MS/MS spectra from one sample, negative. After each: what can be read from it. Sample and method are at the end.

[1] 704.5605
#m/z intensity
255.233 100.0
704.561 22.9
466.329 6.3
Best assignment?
Composition C39H79NO7P-; not identified further. Estimated probability 0.98. Observed at 391 s. Energy setting: 30.
Assigned peaks: m/z 255.233 C16H31O2-; m/z 466.329 C23H49NO6P-; m/z 704.561 precursor

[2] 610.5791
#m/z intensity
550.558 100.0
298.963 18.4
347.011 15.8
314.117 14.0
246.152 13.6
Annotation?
Composition C38H76NO4-; not identified further. Class: Sphingolipids. Estimated probability 0.95. Observed at 408 s. Energy setting: 30.
Assigned peaks: m/z 550.558 C36H72NO2-

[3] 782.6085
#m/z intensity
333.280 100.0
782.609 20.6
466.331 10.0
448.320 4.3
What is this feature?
Ion C45H85NO7P-, likely [M-H]- of C45H86NO7P; structure open. Class: Glycerophospholipids. Estimated probability 0.99. Observed at 416 s. Energy setting: 30.
Assigned peaks: m/z 333.280 C22H37O2-; m/z 448.320 C23H47NO5P-; m/z 466.331 C23H49NO6P-; m/z 782.609 precursor

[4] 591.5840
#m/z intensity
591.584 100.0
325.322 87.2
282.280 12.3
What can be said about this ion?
Ion C38H75N2O2-, likely [M-H]- of C38H76N2O2; structure open. Estimated probability 0.99. Observed at 424 s. Energy setting: 30.
Assigned peaks: m/z 282.280 C18H36NO-; m/z 325.322 C20H41N2O-; m/z 591.584 precursor
Structure candidates for C38H76N2O2 [M-H]-, most likely first: 0.46 CCCCCCCCCCCCCCCCCC(=O)NCCNC(=O)CCCCCCCCCCCCCCCCC; 0.54 not listed

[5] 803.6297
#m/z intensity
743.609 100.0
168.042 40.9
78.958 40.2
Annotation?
[M+HCOO]- of SM 38:1;O2, C43H87N2O6P. Estimated probability 0.98. Observed at 355 s. Energy setting: 30.
Assigned peaks: m/z 168.042 C4H11NO4P-; m/z 743.609 C42H84N2O6P-

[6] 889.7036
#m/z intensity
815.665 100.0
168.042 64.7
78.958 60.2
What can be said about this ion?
[M+CH3COO]- of SM 42:1;O3, C47H95N2O7P. Estimated probability 0.93. Observed at 376 s. Energy setting: 30.
Assigned peaks: m/z 168.042 C4H11NO4P-; m/z 815.665 C46H92N2O7P-

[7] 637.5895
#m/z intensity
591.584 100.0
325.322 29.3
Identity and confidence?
Composition C39H77N2O4-; not identified further. Estimated probability 1.00. Observed at 424 s. Energy setting: 30.
Assigned peaks: m/z 325.322 C20H41N2O-; m/z 591.584 C38H75N2O2-

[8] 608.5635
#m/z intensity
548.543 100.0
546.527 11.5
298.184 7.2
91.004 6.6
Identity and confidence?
Composition C38H74NO4-; not identified further. Estimated probability 0.94. Observed at 371 s. Energy setting: 30.
Assigned peaks: m/z 91.004 C2H3O4-; m/z 546.527 C36H68NO2-; m/z 548.543 C36H70NO2-

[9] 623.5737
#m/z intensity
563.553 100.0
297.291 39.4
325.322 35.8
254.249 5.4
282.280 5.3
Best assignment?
Composition C38H75N2O4-; not identified further. Estimated probability 0.99. Observed at 383 s. Energy setting: 30.
Assigned peaks: m/z 254.249 C16H32NO-; m/z 282.280 C18H36NO-; m/z 297.291 C18H37N2O-; m/z 325.322 C20H41N2O-; m/z 563.553 C36H71N2O2-

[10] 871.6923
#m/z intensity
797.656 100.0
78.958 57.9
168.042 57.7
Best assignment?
Ion C49H96N2O8P-, likely [M+CH3COO]- of C47H93N2O6P; structure open. Estimated probability 0.99. Observed at 393 s. Energy setting: 30.
Assigned peaks: m/z 168.042 C4H11NO4P-; m/z 797.656 C46H90N2O6P-

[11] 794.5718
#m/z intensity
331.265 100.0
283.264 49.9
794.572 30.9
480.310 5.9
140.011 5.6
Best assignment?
phosphatidylethanolamine; PE 18:0_22:4; C45H82NO8P; [M-H]-. Observed at 361 s. Energy setting: 30.
Assigned peaks: m/z 283.264 C18H35O2-; m/z 331.265 C22H35O2-; m/z 480.310 C23H47NO7P-; m/z 794.572 precursor

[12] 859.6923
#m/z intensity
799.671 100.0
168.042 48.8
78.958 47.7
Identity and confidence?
SM 42:1;O2, C47H95N2O6P, [M+HCOO]-; sphingomyelin by its class-specific fragments. Observed at 434 s. Energy setting: 30.
Assigned peaks: m/z 168.042 C4H11NO4P-; m/z 799.671 C46H92N2O6P-

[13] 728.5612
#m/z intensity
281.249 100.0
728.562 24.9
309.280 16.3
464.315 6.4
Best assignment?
Composition C41H79NO7P-; not identified further. Class: Glycerophospholipids. Estimated probability 1.00. Observed at 389 s. Energy setting: 30.
Assigned peaks: m/z 281.249 C18H33O2-; m/z 309.280 C20H37O2-; m/z 464.315 C23H47NO6P-; m/z 728.562 precursor

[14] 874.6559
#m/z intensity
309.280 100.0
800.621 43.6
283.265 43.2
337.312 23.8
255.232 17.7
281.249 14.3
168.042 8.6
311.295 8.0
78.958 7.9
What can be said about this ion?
[M+CH3COO]- of PC 38:1, C46H90NO8P (rule-based lipid annotation). Observed at 399 s. Energy setting: 30.
Assigned peaks: m/z 168.042 C4H11NO4P-; m/z 255.232 C16H31O2-; m/z 281.249 C18H33O2-; m/z 283.265 C18H35O2-; m/z 309.280 C20H37O2-; m/z 311.295 C20H39O2-

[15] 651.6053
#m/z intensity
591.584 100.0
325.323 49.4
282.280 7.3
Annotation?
Ion C40H79N2O4-, likely [M+CH3COO]- of C38H76N2O2; structure open. Estimated probability 0.98. Observed at 424 s. Energy setting: 30.
Assigned peaks: m/z 282.280 C18H36NO-; m/z 325.323 C20H41N2O-; m/z 591.584 C38H75N2O2-
Structure candidates for C38H76N2O2 [M+CH3COO]-, most likely first: 0.46 CCCCCCCCCCCCCCCCCC(=O)NCCNC(=O)CCCCCCCCCCCCCCCCC; 0.04 CCCCCCCCCCCCCCCC(C)C(=O)NCCNC(=O)C(C)CCCCCCCCCCCCCCC; 0.50 not listed

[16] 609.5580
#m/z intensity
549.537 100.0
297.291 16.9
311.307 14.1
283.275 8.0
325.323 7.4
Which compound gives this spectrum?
Composition C37H73N2O4-; not identified further. Estimated probability 1.00. Observed at 362 s. Energy setting: 30.
Assigned peaks: m/z 283.275 C17H35N2O-; m/z 297.291 C18H37N2O-; m/z 311.307 C19H39N2O-; m/z 325.323 C20H41N2O-; m/z 549.537 C35H69N2O2-

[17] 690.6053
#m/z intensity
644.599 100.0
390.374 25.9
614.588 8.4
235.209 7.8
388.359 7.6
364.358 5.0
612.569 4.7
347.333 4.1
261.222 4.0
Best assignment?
Composition C43H80NO5-; not identified further. Estimated probability 1.00. Observed at 413 s. Energy setting: 30.
Assigned peaks: m/z 261.222 C18H29O-; m/z 364.358 C24H46NO-; m/z 388.359 C26H46NO-; m/z 390.374 C26H48NO-; m/z 614.588 C41H76NO2-; m/z 644.599 C42H78NO3-

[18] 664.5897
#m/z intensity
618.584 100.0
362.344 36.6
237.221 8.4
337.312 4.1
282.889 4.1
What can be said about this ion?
Composition C41H78NO5-; not identified further. Class: Sphingolipids. Estimated probability 1.00. Observed at 410 s. Energy setting: 30.
Assigned peaks: m/z 337.312 C22H41O2-; m/z 618.584 C40H76NO3-

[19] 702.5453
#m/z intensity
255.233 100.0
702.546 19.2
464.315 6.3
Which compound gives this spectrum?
Composition C39H77NO7P-; not identified further. Class: Glycerophospholipids. Estimated probability 0.99. Observed at 386 s. Energy setting: 30.
Assigned peaks: m/z 255.233 C16H31O2-; m/z 464.315 C23H47NO6P-; m/z 702.546 precursor

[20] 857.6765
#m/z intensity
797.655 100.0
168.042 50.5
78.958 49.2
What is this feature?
[M+HCOO]- of SM 42:2;O2, C47H93N2O6P. Estimated probability 1.00. Observed at 393 s. Energy setting: 30.
Assigned peaks: m/z 168.042 C4H11NO4P-; m/z 797.655 C46H90N2O6P-

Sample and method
Organism: Homo sapiens
Mass spectrometer: Thermo Q Exactive HF hybrid Orbitrap
Mass range: lowmz
Genotype: HADHA mutant
Treatment: fatty acid supplementation
Time: 6 days
Method: reversed phase C18, negative mode
Material: iPSC-derived cardiomyocytes
Title: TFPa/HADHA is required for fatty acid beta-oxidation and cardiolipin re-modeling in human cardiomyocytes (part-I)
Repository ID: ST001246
